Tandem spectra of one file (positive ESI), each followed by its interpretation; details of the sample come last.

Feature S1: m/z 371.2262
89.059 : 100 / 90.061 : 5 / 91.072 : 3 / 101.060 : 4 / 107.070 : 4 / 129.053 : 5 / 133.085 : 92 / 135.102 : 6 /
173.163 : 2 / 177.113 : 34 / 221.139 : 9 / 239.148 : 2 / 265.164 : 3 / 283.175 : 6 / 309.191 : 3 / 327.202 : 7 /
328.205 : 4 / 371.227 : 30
Assigned ions: 221.139 C10H21O5+, 177.113 C8H17O4+, 133.085 C6H13O3+, 89.059 C4H9O2+. The ion is C16H35O9+. Estimated probability 0.99. It comes off at 0.6 min.

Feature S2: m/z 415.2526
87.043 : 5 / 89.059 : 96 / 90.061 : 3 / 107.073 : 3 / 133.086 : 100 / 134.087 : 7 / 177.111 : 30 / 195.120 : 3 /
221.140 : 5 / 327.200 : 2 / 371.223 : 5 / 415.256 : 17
Peaks explained: 177.111 C8H17O4+, 133.086 C6H13O3+, 89.059 C4H9O2+. Level 2: Nonaethylene glycol | C18H38O10 | [M+H]+ | OCCOCCOCCOCCOCCOCCOCCOCCOCCO. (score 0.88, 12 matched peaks). It comes off at 0.8 min.

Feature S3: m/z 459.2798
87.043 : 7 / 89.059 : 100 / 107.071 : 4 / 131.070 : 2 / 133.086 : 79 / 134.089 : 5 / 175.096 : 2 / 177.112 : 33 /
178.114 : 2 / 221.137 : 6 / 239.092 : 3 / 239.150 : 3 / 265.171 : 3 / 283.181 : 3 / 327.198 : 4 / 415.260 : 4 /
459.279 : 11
Fragment formulas: 177.112 C8H17O4+, 133.086 C6H13O3+, 89.059 C4H9O2+, 87.043 C4H7O2+. C20H42O11, [M+H]+: decaethylene glycol or an isomer (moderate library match). OCCOCCOCCOCCOCCOCCOCCOCCOCCOCCO. It comes off at 1.2 min.

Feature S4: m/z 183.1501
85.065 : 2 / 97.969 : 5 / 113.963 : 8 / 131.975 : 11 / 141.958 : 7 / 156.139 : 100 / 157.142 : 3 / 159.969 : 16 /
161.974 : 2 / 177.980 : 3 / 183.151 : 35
C10H19N2O+; most likely C10H18N2O as [M+H]+. No structure assigned. Estimated probability 0.92. It comes off at 1.5 min.

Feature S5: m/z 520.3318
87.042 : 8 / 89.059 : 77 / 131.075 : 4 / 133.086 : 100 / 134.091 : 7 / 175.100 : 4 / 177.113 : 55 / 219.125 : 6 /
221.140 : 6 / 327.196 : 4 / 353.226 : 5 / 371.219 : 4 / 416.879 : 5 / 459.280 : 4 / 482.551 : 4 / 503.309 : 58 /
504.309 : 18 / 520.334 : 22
Assigned ions: 503.309 C22H47O12+, 133.086 C6H13O3+, 89.059 C4H9O2+. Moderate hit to undecaethylene glycol, OCCOCCOCCOCCOCCOCCOCCOCCOCCOCCOCCO; C22H46O12 as [M+NH4]+. The formula is firmer than the structure. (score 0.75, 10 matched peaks). It comes off at 1.8 min.

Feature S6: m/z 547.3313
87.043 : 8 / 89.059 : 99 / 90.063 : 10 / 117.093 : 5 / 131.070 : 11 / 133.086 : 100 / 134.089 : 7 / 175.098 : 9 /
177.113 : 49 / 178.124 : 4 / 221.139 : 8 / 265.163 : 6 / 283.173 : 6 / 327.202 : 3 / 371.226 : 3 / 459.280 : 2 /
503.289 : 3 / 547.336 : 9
Peaks explained: 133.086 C6H13O3+, 89.059 C4H9O2+. The ion is C24H51O13+. Likely class: Organooxygen compounds. Estimated probability 0.99. It comes off at 2.2 min.

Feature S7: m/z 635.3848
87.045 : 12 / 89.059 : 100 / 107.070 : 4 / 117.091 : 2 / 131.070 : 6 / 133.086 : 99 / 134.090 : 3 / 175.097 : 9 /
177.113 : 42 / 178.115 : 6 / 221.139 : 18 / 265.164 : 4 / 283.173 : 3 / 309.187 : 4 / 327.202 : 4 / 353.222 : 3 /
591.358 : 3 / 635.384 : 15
Peaks explained: 221.139 C10H21O5+, 177.113 C8H17O4+, 175.097 C8H15O4+, 133.086 C6H13O3+, 89.059 C4H9O2+, 87.045 C4H7O2+. The ion is C28H59O15+. Estimated probability 1.00. It comes off at 2.4 min.

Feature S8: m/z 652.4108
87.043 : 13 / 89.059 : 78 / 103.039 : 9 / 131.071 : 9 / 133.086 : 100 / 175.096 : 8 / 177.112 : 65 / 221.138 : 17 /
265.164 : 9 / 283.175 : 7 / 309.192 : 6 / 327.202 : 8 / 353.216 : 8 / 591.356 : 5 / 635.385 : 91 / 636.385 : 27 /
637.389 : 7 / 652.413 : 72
Fragment formulas: 635.385 C28H59O15+, 133.086 C6H13O3+, 89.059 C4H9O2+. Tentative: HO-PEG14-OH (C28H58O15, [M+NH4]+), OCCOCCOCCOCCOCCOCCOCCOCCOCCOCCOCCOCCOCCOCCO, or a close isomer. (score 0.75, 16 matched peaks). It comes off at 2.4 min.

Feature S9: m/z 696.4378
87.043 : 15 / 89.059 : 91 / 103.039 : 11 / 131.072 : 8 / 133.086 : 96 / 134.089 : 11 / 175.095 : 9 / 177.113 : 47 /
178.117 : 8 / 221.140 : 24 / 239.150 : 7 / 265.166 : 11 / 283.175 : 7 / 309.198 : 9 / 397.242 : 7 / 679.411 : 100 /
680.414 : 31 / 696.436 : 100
Peaks explained: 679.411 C30H63O16+, 239.150 C10H23O6+, 133.086 C6H13O3+, 103.039 C4H7O3+, 89.059 C4H9O2+, 87.043 C4H7O2+. The ion is C30H66NO16+. Estimated probability 0.99. It comes off at 2.4 min.

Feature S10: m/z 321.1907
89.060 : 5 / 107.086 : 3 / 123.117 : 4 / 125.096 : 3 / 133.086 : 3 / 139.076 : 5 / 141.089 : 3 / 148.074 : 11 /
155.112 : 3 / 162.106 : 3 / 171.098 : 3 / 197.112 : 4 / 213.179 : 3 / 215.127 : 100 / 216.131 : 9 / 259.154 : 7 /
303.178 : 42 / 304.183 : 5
Fragments: 303.178 C15H27O6+, 259.154 C13H23O5+, 215.127 C11H19O4+, 139.076 C8H11O2+, 89.060 C4H9O2+. C15H29O7+; most likely C15H28O7 as [M+H]+. No structure assigned. Estimated probability 0.94. It comes off at 2.7 min.
Ranked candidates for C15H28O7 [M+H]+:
  O=C(O)CCCCCCCC(=O)OCCOCCOCCO (in silico), p=20%
  O=C(CCCCCCCC(=O)OCCOCCO)OCCO (in silico), p=3%
  something else, p=77%

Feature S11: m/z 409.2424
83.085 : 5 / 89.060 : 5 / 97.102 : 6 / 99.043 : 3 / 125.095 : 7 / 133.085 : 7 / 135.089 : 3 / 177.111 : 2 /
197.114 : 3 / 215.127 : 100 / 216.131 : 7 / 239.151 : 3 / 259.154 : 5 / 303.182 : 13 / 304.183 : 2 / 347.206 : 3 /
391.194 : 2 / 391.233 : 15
Fragments: 391.233 C19H35O8+, 303.182 C15H27O6+, 215.127 C11H19O4+. C19H37O9+; most likely C19H36O9 as [M+H]+. No structure assigned. Estimated probability 0.96. It comes off at 2.7 min.
Ranked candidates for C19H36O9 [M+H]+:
  O=C(O)CCCCCCCC(=O)OCCOCCOCCOCCOCCO (in silico), p=20%
  something else, p=80%

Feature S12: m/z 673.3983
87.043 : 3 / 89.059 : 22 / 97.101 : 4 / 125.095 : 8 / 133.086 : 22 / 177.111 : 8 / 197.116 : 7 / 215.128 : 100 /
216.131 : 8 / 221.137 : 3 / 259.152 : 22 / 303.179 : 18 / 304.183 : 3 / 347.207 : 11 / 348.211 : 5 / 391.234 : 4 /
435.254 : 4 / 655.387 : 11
Fragments: 259.152 C13H23O5+, 215.128 C11H19O4+, 133.086 C6H13O3+. C31H61O15+; most likely C31H60O15 as [M+H]+. No structure assigned. Estimated probability 0.94. It comes off at 2.8 min.
Ranked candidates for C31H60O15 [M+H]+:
  O=C(O)CCCCCCCC(=O)OCCOCCOCCOCCOCCOCCOCCOCCOCCOCCOCCO (in silico), p=18%
  something else, p=82%

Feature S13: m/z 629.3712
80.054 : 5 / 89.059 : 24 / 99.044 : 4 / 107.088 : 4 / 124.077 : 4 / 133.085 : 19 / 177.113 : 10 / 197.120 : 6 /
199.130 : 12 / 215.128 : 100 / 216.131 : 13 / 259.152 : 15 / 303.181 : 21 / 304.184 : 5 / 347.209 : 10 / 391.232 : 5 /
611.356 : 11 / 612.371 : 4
Fragments: 303.181 C15H27O6+, 259.152 C13H23O5+, 215.128 C11H19O4+, 177.113 C8H17O4+, 133.085 C6H13O3+, 89.059 C4H9O2+. C29H57O14+; most likely C29H56O14 as [M+H]+. No structure assigned. Estimated probability 0.91. It comes off at 2.8 min.
Ranked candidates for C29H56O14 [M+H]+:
  O=C(O)CCCCCCCC(=O)OCCOCCOCCOCCOCCOCCOCCOCCOCCOCCO (in silico), p=14%
  O=C(CCCCCCCC(=O)OCCOCCOCCOCCOCCO)OCCOCCOCCOCCOCCO (in silico), p=3%
  O=C(CCCCCCCC(=O)OCCOCCOCCOCCOCCOCCO)OCCOCCOCCOCCO (in silico), p=3%
  something else, p=80%

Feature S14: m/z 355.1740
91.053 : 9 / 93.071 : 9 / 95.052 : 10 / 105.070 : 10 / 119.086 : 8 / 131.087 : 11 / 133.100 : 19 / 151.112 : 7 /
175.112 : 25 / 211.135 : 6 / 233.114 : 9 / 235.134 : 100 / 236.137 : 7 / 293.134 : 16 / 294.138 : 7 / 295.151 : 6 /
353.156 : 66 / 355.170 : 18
Peaks explained: 235.134 C14H19O3+, 175.112 C12H15O+, 133.100 C10H13+. C18H27O7+; most likely C18H26O7 as [M+H]+. No structure assigned. Estimated probability 0.90. It comes off at 2.9 min.
Ranked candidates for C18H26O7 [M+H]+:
  CC(=O)OCC(OC(C)=O)C(OC(C)=O)C1CC(C)=C(C)CC1C=O, p=19%
  something else, p=81%

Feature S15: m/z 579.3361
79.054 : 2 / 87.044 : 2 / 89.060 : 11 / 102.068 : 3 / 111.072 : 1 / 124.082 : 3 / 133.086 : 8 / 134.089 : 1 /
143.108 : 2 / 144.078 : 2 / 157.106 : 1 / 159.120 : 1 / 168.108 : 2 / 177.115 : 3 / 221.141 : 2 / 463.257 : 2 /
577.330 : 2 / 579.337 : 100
Main product ions: 133.086 C6H13O3+, 89.060 C4H9O2+. The ion is C28H51O12+. Estimated probability 0.93. It comes off at 3.0 min.
Ranked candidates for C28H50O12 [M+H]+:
  OCCOCCOCCOCCOCCOCCOCCOCCOCCOCCOCCOc1ccccc1, p=20%
  C#CCOCCOCCOCCOCCOCCOCCOCCOCCOCCOCCOCCOCC#C, p=8%
  something else, p=72%

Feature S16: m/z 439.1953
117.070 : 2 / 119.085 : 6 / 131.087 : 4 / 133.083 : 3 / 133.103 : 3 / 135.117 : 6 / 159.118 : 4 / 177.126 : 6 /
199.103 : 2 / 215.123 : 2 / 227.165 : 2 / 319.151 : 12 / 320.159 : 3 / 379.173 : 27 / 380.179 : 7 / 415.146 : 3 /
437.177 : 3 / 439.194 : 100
Fragment formulas: 319.151 C16H24NaO5+, 177.126 C10H18NaO+. C20H32NaO9+; most likely C20H32O9 as [M+Na]+. No structure assigned. Estimated probability 0.93. It comes off at 3.1 min.
Ranked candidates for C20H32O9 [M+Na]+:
  CCCCC(OC(C)=O)C(OC(C)=O)C(OC(C)=O)C(CCCC=O)OC(C)=O, p=8%
  CC(=O)OC(C)CC(CC(CC1CC(OC(C)=O)CCO1)OC(C)=O)OC(C)=O, p=7%
  something else, p=85%

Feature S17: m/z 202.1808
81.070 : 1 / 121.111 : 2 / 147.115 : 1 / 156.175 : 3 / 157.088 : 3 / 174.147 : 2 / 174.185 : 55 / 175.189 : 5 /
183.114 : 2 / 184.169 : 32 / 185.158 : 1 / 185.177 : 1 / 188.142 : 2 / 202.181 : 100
C11H24NO2+; most likely C11H23NO2 as [M+H]+. No structure assigned. Estimated probability 0.96. It comes off at 3.1 min.
Ranked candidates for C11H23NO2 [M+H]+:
  CCCCCCCCN(C=O)CCO (in silico), p=18%
  something else, p=82%

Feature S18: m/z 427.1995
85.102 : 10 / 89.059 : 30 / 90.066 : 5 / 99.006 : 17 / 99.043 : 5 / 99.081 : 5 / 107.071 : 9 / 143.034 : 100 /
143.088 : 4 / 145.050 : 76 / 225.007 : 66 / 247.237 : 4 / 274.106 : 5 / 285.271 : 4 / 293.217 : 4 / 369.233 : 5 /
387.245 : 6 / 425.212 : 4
Fragments: 225.007 C6H9O7S+, 145.050 C6H9O4+, 143.034 C6H7O4+, 99.081 C6H11O+, 99.043 C5H7O2+, 89.059 C4H9O2+. C18H35O9S+; most likely C18H34O9S as [M+H]+. No structure assigned. Estimated probability 0.93. It comes off at 3.2 min.
Ranked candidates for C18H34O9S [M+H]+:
  CCCCCCCCCCOCCOCCOC(=O)CC(C(=O)O)S(=O)(=O)O (in silico), p=9%
  CCCCCCCCCCOCCOCCOC(=O)C(CC(=O)O)S(=O)(=O)O (in silico), p=7%
  something else, p=84%

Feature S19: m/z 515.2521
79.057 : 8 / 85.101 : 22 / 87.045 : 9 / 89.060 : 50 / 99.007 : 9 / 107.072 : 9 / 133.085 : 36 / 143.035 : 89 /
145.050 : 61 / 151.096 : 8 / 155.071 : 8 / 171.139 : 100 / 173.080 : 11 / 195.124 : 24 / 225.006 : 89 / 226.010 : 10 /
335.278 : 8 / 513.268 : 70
C22H43O11S+; most likely C22H42O11S as [M+H]+. No structure assigned. Estimated probability 0.93. It comes off at 3.3 min.
Ranked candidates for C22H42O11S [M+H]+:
  CCCCCCCCCCOCCOCCOCCOCCOC(=O)CC(C(=O)O)S(=O)(=O)O (in silico), p=11%
  CCCCCCCCCCOCCOCCOCCOCCOC(=O)C(CC(=O)O)S(=O)(=O)O (in silico), p=5%
  something else, p=84%

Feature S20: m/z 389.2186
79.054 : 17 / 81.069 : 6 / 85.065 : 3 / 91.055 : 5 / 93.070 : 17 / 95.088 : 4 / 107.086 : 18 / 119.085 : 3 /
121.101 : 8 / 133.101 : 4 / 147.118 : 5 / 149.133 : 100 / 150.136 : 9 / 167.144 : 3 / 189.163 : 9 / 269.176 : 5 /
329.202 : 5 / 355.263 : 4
Assigned ions: 189.163 C14H21+, 149.133 C11H17+, 121.101 C9H13+, 107.086 C8H11+, 93.070 C7H9+, 79.054 C6H7+. C19H33O8+; most likely C19H32O8 as [M+H]+. No structure assigned. Likely class: Carboxylic acids and derivatives. Estimated probability 0.98. It comes off at 3.5 min.

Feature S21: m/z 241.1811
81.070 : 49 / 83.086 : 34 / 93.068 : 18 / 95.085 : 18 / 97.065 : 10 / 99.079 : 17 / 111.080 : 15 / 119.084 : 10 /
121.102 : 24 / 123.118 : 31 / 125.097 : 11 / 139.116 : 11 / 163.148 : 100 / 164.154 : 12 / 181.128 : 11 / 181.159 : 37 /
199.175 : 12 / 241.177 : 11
Fragments: 163.148 C12H19+, 81.070 C6H9+. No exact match. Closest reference: 3-hydroxylauric acid, CCCCCCCCCC(O)CC(=O)O ([M+H-H2O]+ 199.1693), shifted by +42.0106 (+C2H2O). That gives C14H25O3+. Likely change: an acetyl group added. The scaffold is a hypothesis. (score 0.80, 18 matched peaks). It comes off at 3.6 min.

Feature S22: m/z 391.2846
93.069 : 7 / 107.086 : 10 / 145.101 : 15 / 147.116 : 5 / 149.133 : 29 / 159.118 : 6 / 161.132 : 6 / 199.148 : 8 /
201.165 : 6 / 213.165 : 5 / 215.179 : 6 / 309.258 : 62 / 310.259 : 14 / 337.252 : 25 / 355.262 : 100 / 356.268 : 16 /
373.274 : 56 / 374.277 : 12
Losses: H2O (water) to 373.274, H4O2 (two waters) to 355.262. C24H38O4, seen as [M+H]+. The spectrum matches 12-Ketolithocholic acid, CC(CCC(=O)O)C1CCC2C3CCC4CC(O)CCC4(C)C3CC(=O)C12C (MSI level 2). It comes off at 3.6 min.

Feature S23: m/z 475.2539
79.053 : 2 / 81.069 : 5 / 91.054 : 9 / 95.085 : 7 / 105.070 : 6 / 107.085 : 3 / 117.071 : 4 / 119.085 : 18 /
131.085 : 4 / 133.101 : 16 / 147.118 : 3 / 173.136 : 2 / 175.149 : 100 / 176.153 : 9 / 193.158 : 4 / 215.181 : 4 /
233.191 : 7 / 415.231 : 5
Fragment formulas: 175.149 C13H19+, 133.101 C10H13+, 119.085 C9H11+, 91.054 C7H7+. Level 4: C23H38O10 | [M+H]+. It comes off at 3.6 min.

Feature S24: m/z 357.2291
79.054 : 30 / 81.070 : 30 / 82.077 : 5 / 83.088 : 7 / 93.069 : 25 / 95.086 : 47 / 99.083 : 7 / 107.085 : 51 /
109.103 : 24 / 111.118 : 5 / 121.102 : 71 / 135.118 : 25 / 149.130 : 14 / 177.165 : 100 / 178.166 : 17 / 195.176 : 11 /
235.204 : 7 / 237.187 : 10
Fragment formulas: 177.165 C13H21+, 121.102 C9H13+, 107.085 C8H11+, 95.086 C7H11+. C19H33O6+; most likely C19H32O6 as [M+H]+. No structure assigned. Estimated probability 0.97. It comes off at 3.9 min.

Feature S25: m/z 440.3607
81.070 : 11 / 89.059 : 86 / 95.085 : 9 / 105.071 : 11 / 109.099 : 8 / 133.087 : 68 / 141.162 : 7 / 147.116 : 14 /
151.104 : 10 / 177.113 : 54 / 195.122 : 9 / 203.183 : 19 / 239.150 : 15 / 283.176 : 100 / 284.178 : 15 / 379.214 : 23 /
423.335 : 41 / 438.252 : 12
C22H50NO7+; most likely C22H46O7 as [M+NH4]+. No structure assigned. Estimated probability 0.97. It comes off at 4.0 min.
Ranked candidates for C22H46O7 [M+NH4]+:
  CCCCCCCCCCOCCOCCOCCOCCOCCOCCO, p=19%
  CCCCCCCC(C)COCCOCCOCCOCCOCCOCCO, p=4%
  something else, p=77%

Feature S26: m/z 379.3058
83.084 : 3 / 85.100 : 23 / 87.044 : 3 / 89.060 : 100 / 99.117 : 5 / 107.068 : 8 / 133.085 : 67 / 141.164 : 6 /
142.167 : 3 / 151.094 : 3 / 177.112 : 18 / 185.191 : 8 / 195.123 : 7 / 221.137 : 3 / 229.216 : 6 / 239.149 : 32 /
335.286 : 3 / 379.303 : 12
Fragment formulas: 239.149 C10H23O6+, 133.085 C6H13O3+, 89.060 C4H9O2+. Level 3: related to the [M+H]+ ion of Laureth-5, CCCCCCCCCCCCOCCOCCOCCOCCOCCO, with -C2H4 (-28.0313 Da). Ion C20H43O6+, neutral C20H42O6. Reads as C2H4 fewer (chain two carbons shorter). The formula is firmer than the structure. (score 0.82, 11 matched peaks). It comes off at 4.1 min.

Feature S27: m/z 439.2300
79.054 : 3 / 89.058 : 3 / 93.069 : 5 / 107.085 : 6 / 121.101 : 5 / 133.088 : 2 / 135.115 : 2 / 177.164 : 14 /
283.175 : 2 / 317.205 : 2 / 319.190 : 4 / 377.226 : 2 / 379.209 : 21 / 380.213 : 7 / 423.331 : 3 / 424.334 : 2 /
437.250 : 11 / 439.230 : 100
Fragments: 177.164 C13H21+, 121.101 C9H13+, 107.085 C8H11+, 93.069 C7H9+. C21H36NaO8+; most likely C21H36O8 as [M+Na]+. No structure assigned. Estimated probability 0.91. It comes off at 4.1 min.

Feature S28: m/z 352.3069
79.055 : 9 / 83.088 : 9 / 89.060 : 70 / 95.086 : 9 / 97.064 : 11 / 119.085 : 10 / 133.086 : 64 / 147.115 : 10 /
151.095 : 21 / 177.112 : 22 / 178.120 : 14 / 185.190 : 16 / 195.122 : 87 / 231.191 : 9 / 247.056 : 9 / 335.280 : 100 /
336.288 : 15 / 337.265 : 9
Peaks explained: 335.280 C18H39O5+, 195.122 C8H19O5+. C18H42NO5+; most likely C18H38O5 as [M+NH4]+. No structure assigned. Likely class: Organooxygen compounds. Estimated probability 0.93. It comes off at 4.2 min.
Ranked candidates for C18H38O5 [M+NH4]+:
  2-[2-[2-(2-decoxyethoxy)ethoxy]ethoxy]ethanol, CCCCCCCCCCOCCOCCOCCOCCO, p=49%
  2-[2-[2-[2-(2-methylnonoxy)ethoxy]ethoxy]ethoxy]ethanol, CCCCCCCC(C)COCCOCCOCCOCCO, p=6%
  2-[2-[2-[2-(8-methylnonoxy)ethoxy]ethoxy]ethoxy]ethanol, CC(C)CCCCCCCOCCOCCOCCOCCO, p=6%
  2-[2-[2-[2-(2-propylheptoxy)ethoxy]ethoxy]ethoxy]ethanol, CCCCCC(CCC)COCCOCCOCCOCCO, p=4%
  something else, p=35%

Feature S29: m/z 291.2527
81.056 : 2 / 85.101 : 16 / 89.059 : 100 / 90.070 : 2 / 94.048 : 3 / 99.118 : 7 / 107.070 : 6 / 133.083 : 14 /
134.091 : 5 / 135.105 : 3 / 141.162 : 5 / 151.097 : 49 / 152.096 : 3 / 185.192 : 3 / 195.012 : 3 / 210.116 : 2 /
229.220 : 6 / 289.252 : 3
Peaks explained: 151.097 C6H15O4+, 107.070 C4H11O3+, 99.118 C7H15+, 85.101 C6H13+. C16H35O4+; most likely C16H34O4 as [M+H]+. No structure assigned. Estimated probability 0.96. It comes off at 4.2 min.
Ranked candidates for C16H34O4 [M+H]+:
  2-[2-(2-decoxyethoxy)ethoxy]ethanol, CCCCCCCCCCOCCOCCOCCO, p=30%
  2-[2-[2-(8-methylnonoxy)ethoxy]ethoxy]ethanol, CC(C)CCCCCCCOCCOCCOCCO, p=16%
  2-[2-[2-(7-methylnonoxy)ethoxy]ethoxy]ethanol, CCC(C)CCCCCCOCCOCCOCCO, p=6%
  2-[2-[2-(3-methylnonoxy)ethoxy]ethoxy]ethanol, CCCCCCC(C)CCOCCOCCOCCO, p=6%
  something else, p=42%

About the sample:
Sample origin: Homo sapiens
Mass spectrometer: maXis
Study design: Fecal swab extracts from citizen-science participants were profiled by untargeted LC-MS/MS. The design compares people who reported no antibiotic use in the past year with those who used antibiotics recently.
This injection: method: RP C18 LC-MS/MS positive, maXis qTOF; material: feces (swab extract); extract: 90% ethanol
Data set: AMG 500 antibiotics 09222016
Keywords: Fecal, American Gut, antibiotic
Accession: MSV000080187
